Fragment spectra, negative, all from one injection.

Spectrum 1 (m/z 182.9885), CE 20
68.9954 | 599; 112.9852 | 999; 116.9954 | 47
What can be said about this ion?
Composition C3HF6O2-; not identified further. tR 12.4 min.
Assigned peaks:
112.9852: C2F3O2-
68.9954: CF3-

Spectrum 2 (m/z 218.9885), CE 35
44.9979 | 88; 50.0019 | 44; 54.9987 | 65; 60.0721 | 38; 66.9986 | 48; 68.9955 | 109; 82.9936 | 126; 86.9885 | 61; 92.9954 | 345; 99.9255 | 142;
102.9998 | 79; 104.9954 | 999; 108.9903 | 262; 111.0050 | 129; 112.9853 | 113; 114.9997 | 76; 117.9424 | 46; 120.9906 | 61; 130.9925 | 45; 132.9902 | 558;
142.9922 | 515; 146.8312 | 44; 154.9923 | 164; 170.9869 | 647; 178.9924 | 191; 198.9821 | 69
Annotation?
Composition C6HF6O2-; not identified further. tR 12.4 min.
Assigned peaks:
198.9821: C6F5O2-
170.9869: C5F5O-
142.9922: C4F5-
132.9902: C5F3O-
130.9925: C3F5-
114.9997: C5HF2O-
112.9853: C2F3O2-
108.9903: C3F3O-
104.9954: C4F3-
102.9998: C4HF2O-
92.9954: C3F3-
86.9885: C3FO2-
82.9936: C4FO-
68.9955: CF3-
66.9986: C4F-
54.9987: C3F-
44.9979: CHO2-

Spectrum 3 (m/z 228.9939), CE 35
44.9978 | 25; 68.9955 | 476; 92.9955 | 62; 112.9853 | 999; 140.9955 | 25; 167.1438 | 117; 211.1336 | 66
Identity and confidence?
Composition C4H3F6O4-; not identified further. Class: Organooxygen compounds. tR 12.5 min.
Assigned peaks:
112.9853: C2F3O2-
92.9955: C3F3-
68.9955: CF3-

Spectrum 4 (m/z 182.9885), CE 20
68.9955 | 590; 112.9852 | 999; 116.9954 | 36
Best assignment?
Composition C3HF6O2-; not identified further. tR 12.6 min.
Assigned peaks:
112.9852: C2F3O2-
68.9955: CF3-

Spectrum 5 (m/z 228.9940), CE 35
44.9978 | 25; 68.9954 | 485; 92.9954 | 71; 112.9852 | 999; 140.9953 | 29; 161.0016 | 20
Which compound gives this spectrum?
Composition C4H3F6O4-; not identified further. tR 12.6 min.
Assigned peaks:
112.9852: C2F3O2-
92.9954: C3F3-
68.9954: CF3-

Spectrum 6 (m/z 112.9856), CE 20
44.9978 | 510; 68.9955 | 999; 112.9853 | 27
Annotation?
Composition C2F3O2-; not identified further. Class: Carboxylic acids and derivatives. May be an in-source fragment. tR 12.6 min.
Assigned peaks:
112.9853: precursor
68.9955: CF3-

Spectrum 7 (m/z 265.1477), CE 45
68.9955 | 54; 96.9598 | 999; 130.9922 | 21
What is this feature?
[M-H]- of C12H26O4S: Dodecyl sulfate, CCCCCCCCCCCCOS(=O)(=O)O, or an isomer much like it. Class: Organic sulfuric acids and derivatives. tR 12.6 min.
Assigned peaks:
96.9598: HO4S-
Candidates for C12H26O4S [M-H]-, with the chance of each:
Dodecyl sulfate, CCCCCCCCCCCCOS(=O)(=O)O 91%
other 9%

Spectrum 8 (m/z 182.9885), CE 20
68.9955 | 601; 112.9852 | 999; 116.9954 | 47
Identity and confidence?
Composition C3HF6O2-; not identified further. tR 12.6 min.
Assigned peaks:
112.9852: C2F3O2-
68.9955: CF3-

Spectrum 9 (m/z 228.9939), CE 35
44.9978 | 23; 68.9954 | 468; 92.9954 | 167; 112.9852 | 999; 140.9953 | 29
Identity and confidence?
Composition C4H3F6O4-; not identified further. Class: Organooxygen compounds. tR 12.6 min.
Assigned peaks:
112.9852: C2F3O2-
92.9954: C3F3-
68.9954: CF3-

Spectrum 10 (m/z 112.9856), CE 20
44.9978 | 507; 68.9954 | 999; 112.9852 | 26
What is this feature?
Composition C2F3O2-; not identified further. Class: Carboxylic acids and derivatives. May be an in-source fragment. tR 12.7 min.
Assigned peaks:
112.9852: precursor
68.9954: CF3-

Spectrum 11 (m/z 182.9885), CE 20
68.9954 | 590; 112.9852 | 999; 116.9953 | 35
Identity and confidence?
Composition C3HF6O2-; not identified further. tR 12.7 min.
Assigned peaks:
112.9852: C2F3O2-
68.9954: CF3-

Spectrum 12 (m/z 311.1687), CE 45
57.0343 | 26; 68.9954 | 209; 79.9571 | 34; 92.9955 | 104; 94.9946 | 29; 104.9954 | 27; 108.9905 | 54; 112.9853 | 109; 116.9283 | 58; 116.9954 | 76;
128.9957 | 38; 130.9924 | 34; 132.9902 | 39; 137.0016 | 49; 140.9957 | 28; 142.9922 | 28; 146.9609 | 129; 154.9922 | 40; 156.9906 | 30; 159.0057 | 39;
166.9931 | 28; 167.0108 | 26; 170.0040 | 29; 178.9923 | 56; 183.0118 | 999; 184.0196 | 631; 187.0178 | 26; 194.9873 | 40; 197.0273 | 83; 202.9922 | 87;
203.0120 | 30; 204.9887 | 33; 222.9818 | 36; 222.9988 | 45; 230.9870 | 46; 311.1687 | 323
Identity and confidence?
Likely formula C17H28O3S ([M-H]-, ion C17H27O3S-). tR 12.7 min.
Assigned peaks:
311.1687: precursor
197.0273: C9H9O3S-
184.0196: C8H8O3S-•
183.0118: C8H7O3S-
Candidates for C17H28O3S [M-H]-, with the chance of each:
4-undecylbenzenesulfonic acid, CCCCCCCCCCCc1ccc(S(=O)(=O)O)cc1 38%
4-undecan-3-ylbenzenesulfonic acid, CCCCCCCCC(CC)c1ccc(S(=O)(=O)O)cc1 3%
4-undecan-2-ylbenzenesulfonic acid, CCCCCCCCCC(C)c1ccc(S(=O)(=O)O)cc1 3%
other 56%

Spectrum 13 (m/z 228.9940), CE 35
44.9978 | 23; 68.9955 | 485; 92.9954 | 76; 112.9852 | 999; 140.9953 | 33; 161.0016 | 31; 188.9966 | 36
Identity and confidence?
Composition C4H3F6O4-; not identified further. Class: Organooxygen compounds. tR 12.7 min.
Assigned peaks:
112.9852: C2F3O2-
92.9954: C3F3-
68.9955: CF3-

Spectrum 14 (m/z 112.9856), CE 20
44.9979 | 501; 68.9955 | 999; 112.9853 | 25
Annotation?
Composition C2F3O2-; not identified further. May be an in-source fragment. tR 12.7 min.
Assigned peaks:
112.9853: precursor
68.9955: CF3-

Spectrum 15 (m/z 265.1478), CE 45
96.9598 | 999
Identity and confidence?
[M-H]- of C12H26O4S: Dodecyl sulfate, CCCCCCCCCCCCOS(=O)(=O)O, or an isomer much like it. Class: Organic sulfuric acids and derivatives. tR 12.8 min.
Assigned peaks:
96.9598: HO4S-
Candidates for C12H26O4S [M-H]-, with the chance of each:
Dodecyl sulfate, CCCCCCCCCCCCOS(=O)(=O)O 91%
other 9%

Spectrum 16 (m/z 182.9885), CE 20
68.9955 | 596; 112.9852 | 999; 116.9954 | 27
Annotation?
Composition C3HF6O2-; not identified further. tR 12.8 min.
Assigned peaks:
112.9852: C2F3O2-
68.9955: CF3-

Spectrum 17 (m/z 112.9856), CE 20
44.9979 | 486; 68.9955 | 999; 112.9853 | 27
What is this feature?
Composition C2F3O2-; not identified further. Class: Carboxylic acids and derivatives. May be an in-source fragment. tR 12.8 min.
Assigned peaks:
112.9853: precursor
68.9955: CF3-

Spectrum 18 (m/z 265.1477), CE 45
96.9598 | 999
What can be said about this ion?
[M-H]- of C12H26O4S: Dodecyl sulfate, CCCCCCCCCCCCOS(=O)(=O)O, or an isomer much like it. Class: Organic sulfuric acids and derivatives. tR 12.8 min.
Assigned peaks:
96.9598: HO4S-
Candidates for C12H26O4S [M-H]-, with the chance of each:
Dodecyl sulfate, CCCCCCCCCCCCOS(=O)(=O)O 91%
other 9%

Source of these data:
Organism: Homo sapiens
Instrument: Thermo Orbitrap Fusion Lumos Tribrid
Preparation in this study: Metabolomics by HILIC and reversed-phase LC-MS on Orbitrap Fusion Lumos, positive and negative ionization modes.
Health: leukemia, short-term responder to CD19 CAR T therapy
Treatment: rapamycin (mTOR inhibitor)
Method: reversed-phase negative mode
Material: CAR-T cells
Sample: outcome: Short term responders
Data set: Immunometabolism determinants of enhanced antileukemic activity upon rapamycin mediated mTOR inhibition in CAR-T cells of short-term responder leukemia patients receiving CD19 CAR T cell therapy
